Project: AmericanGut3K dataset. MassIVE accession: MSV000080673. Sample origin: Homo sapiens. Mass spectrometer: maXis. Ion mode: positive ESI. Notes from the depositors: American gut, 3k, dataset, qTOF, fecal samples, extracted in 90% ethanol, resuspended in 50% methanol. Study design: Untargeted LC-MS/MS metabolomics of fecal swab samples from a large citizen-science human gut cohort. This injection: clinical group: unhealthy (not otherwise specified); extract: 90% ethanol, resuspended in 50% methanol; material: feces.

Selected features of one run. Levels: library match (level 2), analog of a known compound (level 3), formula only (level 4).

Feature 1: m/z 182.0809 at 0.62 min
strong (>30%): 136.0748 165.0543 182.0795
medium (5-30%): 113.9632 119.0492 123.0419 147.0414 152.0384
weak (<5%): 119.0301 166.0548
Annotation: Tyrosine, C9H11NO3, [M+H]+, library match (level 2). SMILES NC(Cc1ccc(O)cc1)C(=O)O.
Assigned peaks: 182.0795 C9H12NO3+ precursor; 165.0543 C9H9O3+ (loss of NH3); 136.0748 C8H10NO+ (loss of CH2O2); 119.0492 C8H7O+ (loss of CH5NO2)

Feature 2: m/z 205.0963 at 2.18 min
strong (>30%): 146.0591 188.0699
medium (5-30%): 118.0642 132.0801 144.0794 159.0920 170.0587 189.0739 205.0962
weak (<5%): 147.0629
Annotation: [M+H]+, C11H12N2O2, NC(Cc1c[nH]c2ccccc12)C(=O)O, Tryptophan [level 2] Alternative with the same formula: O=C(O)CNCc1c[nH]c2ccccc12.
Assigned peaks: 205.0962 C11H13N2O2+ precursor; 188.0699 C11H10NO2+ (loss of NH3); 170.0587 C11H8NO+ (loss of H2O + NH3); 146.0591 C9H8NO+ (loss of C2H5NO); 144.0794 C10H10N+ (loss of CH3NO2); 132.0801 C9H10N+ (loss of C2H3NO2); 118.0642 C8H8N+ (loss of C3H5NO2)

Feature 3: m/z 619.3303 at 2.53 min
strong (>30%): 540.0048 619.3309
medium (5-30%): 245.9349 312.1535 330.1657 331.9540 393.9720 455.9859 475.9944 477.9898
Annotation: Not annotated.

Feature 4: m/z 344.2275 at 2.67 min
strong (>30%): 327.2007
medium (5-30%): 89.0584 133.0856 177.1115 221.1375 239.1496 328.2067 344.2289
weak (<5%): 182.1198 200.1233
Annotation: [M+NH4]+ of C14H30O8: heptaethylene glycol, OCCOCCOCCOCCOCCOCCOCCO. Class: Organooxygen compounds. Confidence 0.97.
Structure candidates for C14H30O8 [M+NH4]+, most likely first: 97% heptaethylene glycol, OCCOCCOCCOCCOCCOCCOCCO; 3% other
Assigned peaks: 344.2289 C14H34NO8+ precursor; 327.2007 C14H31O8+ (loss of NH3); 177.1115 C8H17O4+ (piece *CCOCCOCCOCCO); 133.0856 C6H13O3+ (piece *CCOCCOCCO); 89.0584 C4H9O2+ (piece *CCOCCO)

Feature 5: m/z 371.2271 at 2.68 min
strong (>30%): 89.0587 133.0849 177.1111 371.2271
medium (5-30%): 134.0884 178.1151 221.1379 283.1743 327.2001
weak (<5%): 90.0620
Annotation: Composition C16H35O9+; not identified further. Confidence 0.99.
Assigned peaks: 371.2271 C16H35O9+ precursor; 327.2001 C14H31O8+ (loss of C2H4O); 283.1743 C12H27O7+ (loss of C4H8O2); 221.1379 C10H21O5+; 177.1111 C8H17O4+; 133.0849 C6H13O3+; 89.0587 C4H9O2+

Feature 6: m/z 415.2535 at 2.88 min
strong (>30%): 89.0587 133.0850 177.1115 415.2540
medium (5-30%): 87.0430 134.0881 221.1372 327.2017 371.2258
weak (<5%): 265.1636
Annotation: Putatively Nonaethylene glycol (C18H38O10, [M+H]+): OCCOCCOCCOCCOCCOCCOCCOCCOCCO.
Assigned peaks: 415.2540 C18H39O10+ precursor; 371.2258 C16H35O9+ (loss of C2H4O); 265.1636 C12H25O6+ (piece *CCOCCOCCOCCOCCOCCO); 221.1372 C10H21O5+ (piece *CCOCCOCCOCCOCCO); 177.1115 C8H17O4+ (piece *CCOCCOCCOCCO); 133.0850 C6H13O3+ (piece *CCOCCOCCO); 89.0587 C4H9O2+ (piece *CCOCCO); 87.0430 C4H7O2+

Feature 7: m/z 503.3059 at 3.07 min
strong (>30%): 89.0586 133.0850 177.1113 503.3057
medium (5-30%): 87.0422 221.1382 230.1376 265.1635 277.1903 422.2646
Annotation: Level 2: undecaethylene glycol | C22H46O12 | [M+H]+ | OCCOCCOCCOCCOCCOCCOCCOCCOCCOCCOCCO.
Assigned peaks: 503.3057 C22H47O12+ precursor; 265.1635 C12H25O6+ (piece *CCOCCOCCOCCOCCOCCO); 177.1113 C8H17O4+ (piece *CCOCCOCCOCCO); 133.0850 C6H13O3+ (piece *CCOCCOCCO); 89.0586 C4H9O2+ (piece *CCOCCO)

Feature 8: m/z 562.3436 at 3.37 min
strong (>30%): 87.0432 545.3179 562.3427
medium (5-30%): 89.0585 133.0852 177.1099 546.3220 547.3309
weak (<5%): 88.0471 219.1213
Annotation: Likely formula C24H48O13 ([M+NH4]+, ion C24H52NO13+). Class: Organooxygen compounds. Confidence 0.98.
Structure candidates for C24H48O13 [M+NH4]+, most likely first: 21% CC(=O)OCCOCCOCCOCCOCCOCCOCCOCCOCCOCCOCCO (in silico); 79% other
Assigned peaks: 562.3427 C24H52NO13+ precursor; 219.1213 C10H19O5+; 133.0852 C6H13O3+; 89.0585 C4H9O2+; 87.0432 C4H7O2+

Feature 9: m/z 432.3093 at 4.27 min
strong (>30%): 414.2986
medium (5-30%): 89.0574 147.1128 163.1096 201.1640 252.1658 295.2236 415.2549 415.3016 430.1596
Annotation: Composition C26H42NO4+; not identified further. Confidence 0.98.
Assigned peaks: 414.2986 C26H40NO3+ (loss of H2O); 295.2236 C18H31O3+

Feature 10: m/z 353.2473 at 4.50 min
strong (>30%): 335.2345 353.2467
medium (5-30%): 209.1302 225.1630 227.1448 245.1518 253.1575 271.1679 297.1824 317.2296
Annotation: Composition C24H33O2+; not identified further. May be an in-source fragment. Confidence 1.00.
Assigned peaks: 353.2467 C24H33O2+ precursor; 335.2345 C24H31O+ (loss of H2O); 297.1824 C20H25O2+ (loss of C4H8); 271.1679 C18H23O2+ (loss of C6H10); 253.1575 C18H21O+; 245.1518 C16H21O2+; 225.1630 C17H21+

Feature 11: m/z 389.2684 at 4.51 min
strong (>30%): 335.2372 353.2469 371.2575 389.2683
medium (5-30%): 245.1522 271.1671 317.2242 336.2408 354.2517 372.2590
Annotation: Composition C24H37O4+; not identified further. Class: Steroids and steroid derivatives. Confidence 1.00.
Assigned peaks: 389.2683 C24H37O4+ precursor; 371.2575 C24H35O3+ (loss of H2O); 353.2469 C24H33O2+ (loss of 2 H2O); 317.2242 C24H29+ (loss of H8O4); 271.1671 C18H23O2+; 245.1522 C16H21O2+

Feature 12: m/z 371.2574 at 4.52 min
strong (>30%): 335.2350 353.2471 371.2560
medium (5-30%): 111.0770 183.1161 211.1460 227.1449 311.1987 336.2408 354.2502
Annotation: Composition C24H35O3+; not identified further. Confidence 0.99.
Assigned peaks: 371.2560 C24H35O3+ precursor; 353.2471 C24H33O2+ (loss of H2O); 335.2350 C24H31O+ (loss of 2 H2O); 311.1987 C21H27O2+ (loss of C3H8O); 211.1460 C16H19+; 183.1161 C14H15+

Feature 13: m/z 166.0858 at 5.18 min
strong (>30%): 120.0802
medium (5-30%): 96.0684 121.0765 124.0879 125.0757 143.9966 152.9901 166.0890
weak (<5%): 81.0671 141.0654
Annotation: Likely formula C9H11NO2 ([M+H]+, ion C9H12NO2+). Confidence 0.94.
Structure candidates for C9H8O2 [M+NH4]+, most likely first: 10% Cinnamic acid, O=C(O)C=Cc1ccccc1; 90% other
Assigned peaks: 120.0802 C8H10N+ (loss of CH2O2)

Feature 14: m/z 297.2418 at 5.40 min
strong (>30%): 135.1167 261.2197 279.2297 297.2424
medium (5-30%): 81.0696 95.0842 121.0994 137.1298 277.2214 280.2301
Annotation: Composition C18H33O3+; not identified further. Confidence 1.00.
Assigned peaks: 297.2424 C18H33O3+ precursor; 279.2297 C18H31O2+ (loss of H2O); 261.2197 C18H29O+ (loss of 2 H2O); 135.1167 C10H15+; 95.0842 C7H11+; 81.0696 C6H9+

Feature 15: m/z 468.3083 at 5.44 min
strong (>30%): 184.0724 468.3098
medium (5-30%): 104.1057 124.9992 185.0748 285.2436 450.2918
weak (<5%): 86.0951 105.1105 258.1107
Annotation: Lipid: LPC 14:0 (C22H46NO7P, [M+H]+). Branching and the place of the chain on the backbone are not determined.
Assigned peaks: 468.3098 C22H47NO7P+ precursor; 184.0724 C5H15NO4P+; 124.9992 C2H6O4P+; 104.1057 C5H14NO+; 86.0951 C5H12N+

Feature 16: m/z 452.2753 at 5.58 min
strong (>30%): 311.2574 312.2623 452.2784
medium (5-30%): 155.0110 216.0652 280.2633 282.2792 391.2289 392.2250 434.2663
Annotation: [M+H]+ of LPE 16:1, C21H42NO7P (rule-based lipid annotation). The chain is known only by its carbons and double bonds.
Assigned peaks: 452.2784 C21H43NO7P+ precursor; 311.2574 C19H35O3+

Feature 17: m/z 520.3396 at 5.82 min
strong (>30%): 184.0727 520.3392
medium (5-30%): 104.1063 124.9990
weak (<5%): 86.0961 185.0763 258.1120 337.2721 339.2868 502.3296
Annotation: [M+H]+ of LPC 18:2, C26H50NO7P (rule-based lipid annotation). Double-bond position and branching are not determined.
Assigned peaks: 520.3392 C26H51NO7P+ precursor; 337.2721 C21H37O3+; 184.0727 C5H15NO4P+; 124.9990 C2H6O4P+; 104.1063 C5H14NO+; 86.0961 C5H12N+

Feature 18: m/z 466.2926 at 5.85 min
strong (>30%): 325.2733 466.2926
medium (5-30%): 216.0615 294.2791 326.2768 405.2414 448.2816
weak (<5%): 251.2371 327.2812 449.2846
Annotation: Level 3: LPE 17:1 | C22H44NO7P | [M+H]+.
Assigned peaks: 466.2926 C22H45NO7P+ precursor; 448.2816 C22H43NO6P+ (loss of H2O); 325.2733 C20H37O3+; 216.0615 C5H15NO6P+

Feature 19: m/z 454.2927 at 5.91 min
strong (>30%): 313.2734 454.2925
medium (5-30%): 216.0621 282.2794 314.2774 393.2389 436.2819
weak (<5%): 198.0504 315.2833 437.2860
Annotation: LPE 16:0, C21H44NO7P, [M+H]+; lysophosphatidylethanolamine by its class-specific fragments. The spectrum gives chain length, not branching or attachment site.
Assigned peaks: 454.2925 C21H45NO7P+ precursor; 393.2389 C19H38O6P+ (loss of C2H7NO); 216.0621 C5H15NO6P+

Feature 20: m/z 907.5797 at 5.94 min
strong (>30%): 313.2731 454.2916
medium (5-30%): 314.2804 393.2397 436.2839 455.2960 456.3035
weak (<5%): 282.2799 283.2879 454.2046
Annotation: Composition C42H89N2O14P2+; not identified further. Class: Glycerophospholipids. Confidence 1.00.
Assigned peaks: 313.2731 C19H37O3+

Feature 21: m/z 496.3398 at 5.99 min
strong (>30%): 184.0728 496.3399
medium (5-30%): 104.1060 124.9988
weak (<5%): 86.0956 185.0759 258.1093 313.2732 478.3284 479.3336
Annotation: Lipid: LPC 16:0 (C24H50NO7P, [M+H]+).
Assigned peaks: 496.3399 C24H51NO7P+ precursor; 478.3284 C24H49NO6P+ (loss of H2O); 313.2732 C19H37O3+; 184.0728 C5H15NO4P+; 124.9988 C2H6O4P+; 104.1060 C5H14NO+

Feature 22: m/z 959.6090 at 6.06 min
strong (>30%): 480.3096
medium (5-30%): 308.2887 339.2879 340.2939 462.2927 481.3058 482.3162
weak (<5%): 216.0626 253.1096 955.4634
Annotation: Composition C46H93N2O14P2+; not identified further. Confidence 0.97.
Assigned peaks: 339.2879 C21H39O3+

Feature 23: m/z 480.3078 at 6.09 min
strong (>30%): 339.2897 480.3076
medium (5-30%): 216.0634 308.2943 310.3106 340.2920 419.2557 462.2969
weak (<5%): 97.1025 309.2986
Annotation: Fragments are those of a lysophosphatidylethanolamine. Mass fits LPE 18:1, C23H46NO7P, as [M+H]+. Double-bond position and branching are not determined.
Assigned peaks: 480.3076 C23H47NO7P+ precursor; 462.2969 C23H45NO6P+ (loss of H2O); 308.2943 C20H38NO+

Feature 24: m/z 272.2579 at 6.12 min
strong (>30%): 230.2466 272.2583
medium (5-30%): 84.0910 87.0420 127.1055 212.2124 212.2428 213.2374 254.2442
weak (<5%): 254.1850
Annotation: Composition C16H34NO2+; not identified further. Confidence 0.99.
Structure candidates for C16H33NO2 [M+H]+, most likely first: 10% N-dodecyl-N-(2-hydroxyethyl)acetamide, CCCCCCCCCCCCN(CCO)C(C)=O; 90% other
Assigned peaks: 272.2583 C16H34NO2+ precursor; 230.2466 C14H32NO+ (loss of C2H2O)

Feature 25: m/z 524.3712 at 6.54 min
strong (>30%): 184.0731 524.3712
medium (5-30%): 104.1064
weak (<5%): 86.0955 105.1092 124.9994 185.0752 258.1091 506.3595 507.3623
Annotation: Level 3: LPC 18:0 | C26H54NO7P | [M+H]+.
Assigned peaks: 524.3712 C26H55NO7P+ precursor; 506.3595 C26H53NO6P+ (loss of H2O); 184.0731 C5H15NO4P+; 124.9994 C2H6O4P+; 104.1064 C5H14NO+

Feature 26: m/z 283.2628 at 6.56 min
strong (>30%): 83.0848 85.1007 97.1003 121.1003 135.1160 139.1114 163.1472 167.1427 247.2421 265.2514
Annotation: Composition C18H35O2+; not identified further. Confidence 1.00.
Assigned peaks: 265.2514 C18H33O+ (loss of H2O); 167.1427 C11H19O+; 139.1114 C9H15O+; 135.1160 C10H15+; 121.1003 C9H13+; 97.1003 C7H13+; 85.1007 C6H13+; 83.0848 C6H11+

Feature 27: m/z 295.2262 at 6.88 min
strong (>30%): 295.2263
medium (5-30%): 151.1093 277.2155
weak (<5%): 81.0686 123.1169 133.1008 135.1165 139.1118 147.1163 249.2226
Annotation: Composition C18H31O3+; not identified further. Confidence 1.00.
Assigned peaks: 295.2263 C18H31O3+ precursor; 277.2155 C18H29O2+ (loss of H2O); 147.1163 C11H15+; 139.1118 C9H15O+; 135.1165 C10H15+; 133.1008 C10H13+; 123.1169 C9H15+; 81.0686 C6H9+

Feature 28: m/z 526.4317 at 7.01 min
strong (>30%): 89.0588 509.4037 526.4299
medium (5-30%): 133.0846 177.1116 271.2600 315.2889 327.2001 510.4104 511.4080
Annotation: Likely formula C27H56O8 ([M+NH4]+, ion C27H60NO8+). Confidence 0.91.
Structure candidates for C27H56O8 [M+NH4]+, most likely first: 23% CCCCCCCCCCCCCOCCOCCOCCOCCOCCOCCOCCO; 16% CC(C)CCCCCCCCCCOCCOCCOCCOCCOCCOCCOCCO; 61% other
Assigned peaks: 526.4299 C27H60NO8+ precursor; 509.4037 C27H57O8+ (loss of NH3); 327.2001 C14H31O8+

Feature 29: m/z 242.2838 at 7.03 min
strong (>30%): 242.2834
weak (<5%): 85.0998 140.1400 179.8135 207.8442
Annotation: Composition C16H36N+; not identified further. Confidence 0.94.
Assigned peaks: 242.2834 C16H36N+ precursor; 85.0998 C6H13+

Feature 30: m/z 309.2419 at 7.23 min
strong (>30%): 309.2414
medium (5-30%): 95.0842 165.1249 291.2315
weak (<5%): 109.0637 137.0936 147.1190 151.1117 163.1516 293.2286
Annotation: Composition C19H33O3+; not identified further. Confidence 0.96.
Structure candidates for C19H32O3 [M+H]+, most likely first: 23% CCCCCc1cc(C)c(CCCCCCCCC(=O)O)o1; 3% 3-Methyl-5-propyl-2-furanundecanoic acid, CCCc1cc(C)c(CCCCCCCCCCC(=O)O)o1; 74% other
Assigned peaks: 309.2414 C19H33O3+ precursor; 291.2315 C19H31O2+ (loss of H2O); 151.1117 C10H15O+; 109.0637 C7H9O+; 95.0842 C7H11+

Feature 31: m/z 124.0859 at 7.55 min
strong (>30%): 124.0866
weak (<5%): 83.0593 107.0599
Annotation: Composition C6H10N3+; not identified further. Confidence 0.99.
Assigned peaks: 124.0866 C6H10N3+ precursor; 107.0599 C6H7N2+ (loss of NH3); 83.0593 C4H7N2+ (loss of C2H3N)

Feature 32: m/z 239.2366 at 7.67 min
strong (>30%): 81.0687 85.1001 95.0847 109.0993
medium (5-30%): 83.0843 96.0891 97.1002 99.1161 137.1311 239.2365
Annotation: Composition C16H31O+; not identified further. Class: Fatty Acyls. Confidence 1.00.
Assigned peaks: 239.2365 C16H31O+ precursor; 137.1311 C10H17+; 99.1161 C7H15+; 97.1002 C7H13+; 95.0847 C7H11+; 85.1001 C6H13+; 83.0843 C6H11+; 81.0687 C6H9+

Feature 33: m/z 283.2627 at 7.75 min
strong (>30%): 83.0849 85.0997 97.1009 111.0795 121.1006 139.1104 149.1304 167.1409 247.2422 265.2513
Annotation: Composition C18H35O2+; not identified further. Confidence 1.00.
Assigned peaks: 265.2513 C18H33O+ (loss of H2O); 139.1104 C9H15O+; 121.1006 C9H13+; 111.0795 C7H11O+; 97.1009 C7H13+; 85.0997 C6H13+; 83.0849 C6H11+
